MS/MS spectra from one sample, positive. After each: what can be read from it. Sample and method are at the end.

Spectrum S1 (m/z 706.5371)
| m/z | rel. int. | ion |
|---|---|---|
| 135.1236 | 8 |  |
| 171.8782 | 12 |  |
| 177.0455 | 7 |  |
| 184.0722 | 100 | C5H15NO4P+ |
| 185.0735 | 9 |  |
| 185.0994 | 8 |  |
| 186.0770 | 9 |  |
| 215.0704 | 12 | C13H11O3+ |
| 230.0900 | 7 |  |
| 255.1185 | 10 |  |
| 288.1889 | 9 |  |
| 299.2851 | 7 |  |
| 316.9539 | 8 |  |
| 344.0456 | 9 |  |
| 386.9811 | 7 |  |
| 392.8889 | 9 |  |
| 396.3443 | 7 | C24H46NO3+ |
| 410.9655 | 7 |  |
| 427.1201 | 8 |  |
| 427.2968 | 7 |  |
| 438.0601 | 8 |  |
| 467.0114 | 9 |  |
| 511.1073 | 10 |  |
| 521.5371 | 9 |  |
| 523.4638 | 8 |  |
| 524.4694 | 7 |  |
| 563.5355 | 11 | C37H71O3+ |
| 564.5112 | 12 | C32H71NO4P+ |
| 577.5044 | 8 |  |
| 577.5220 | 8 | C37H69O4+ |
| 611.0408 | 7 |  |
| 620.2843 | 7 |  |
| 646.2258 | 9 |  |
| 665.0281 | 9 |  |
| 687.0096 | 8 |  |
| 706.5344 | 12 | C38H77NO8P+ (precursor) |
Interpretation: Fragments are those of a phosphatidylcholine. Mass fits PC 30:0, C38H76NO8P, as [M+H]+. Only the total of carbons and double bonds is known. tR 8.0 min.

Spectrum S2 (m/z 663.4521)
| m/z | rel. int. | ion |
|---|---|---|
| 87.0424 | 26 |  |
| 106.9523 | 7 |  |
| 116.9770 | 7 |  |
| 171.0999 | 8 |  |
| 186.1232 | 8 |  |
| 200.1173 | 7 |  |
| 203.1250 | 7 |  |
| 229.1472 | 6 |  |
| 270.9731 | 7 |  |
| 274.2586 | 6 |  |
| 282.1332 | 8 |  |
| 363.1721 | 7 |  |
| 380.2339 | 7 |  |
| 394.2361 | 9 |  |
| 394.6643 | 7 |  |
| 401.2153 | 6 |  |
| 414.2486 | 8 |  |
| 426.1431 | 7 |  |
| 438.7929 | 7 |  |
| 439.2041 | 33 | C26H32O4P+ |
| 452.2870 | 7 |  |
| 475.2779 | 7 |  |
| 495.2656 | 98 | C30H40O4P+ |
| 496.2689 | 47 |  |
| 497.2656 | 8 |  |
| 537.3962 | 8 |  |
| 540.9546 | 9 |  |
| 543.3522 | 7 |  |
| 551.3284 | 100 | C34H48O4P+ |
| 552.3326 | 49 |  |
| 607.3906 | 40 | C38H56O4P+ (loss of C4H8) |
| 608.3909 | 33 |  |
| 609.3946 | 10 |  |
| 611.4245 | 7 |  |
| 661.4509 | 13 |  |
| 663.4547 | 17 |  |
Interpretation: [M+H]+ of C42H63O4P. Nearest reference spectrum Tris(2,4-di-tert-butylphenyl)phosphate, CC(C)(C)c1ccc(OP(=O)(Oc2ccc(C(C)(C)C)cc2C(C)(C)C)Oc2ccc(C(C)(C)C)cc2C(C)(C)C)c(C(C)(C)C)c1; the fit is partial, so an isomer is as likely. tR 13.0 min.

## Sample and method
Study organism: Homo sapiens
Mass spectrometer: maXis
Preparation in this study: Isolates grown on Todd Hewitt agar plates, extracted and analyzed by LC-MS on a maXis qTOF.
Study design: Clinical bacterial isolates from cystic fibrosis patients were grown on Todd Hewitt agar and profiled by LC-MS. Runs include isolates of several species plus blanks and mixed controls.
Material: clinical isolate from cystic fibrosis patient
Medium: Todd Hewitt agar
Title: CF Strains Todd Hewitt Agar
Accession: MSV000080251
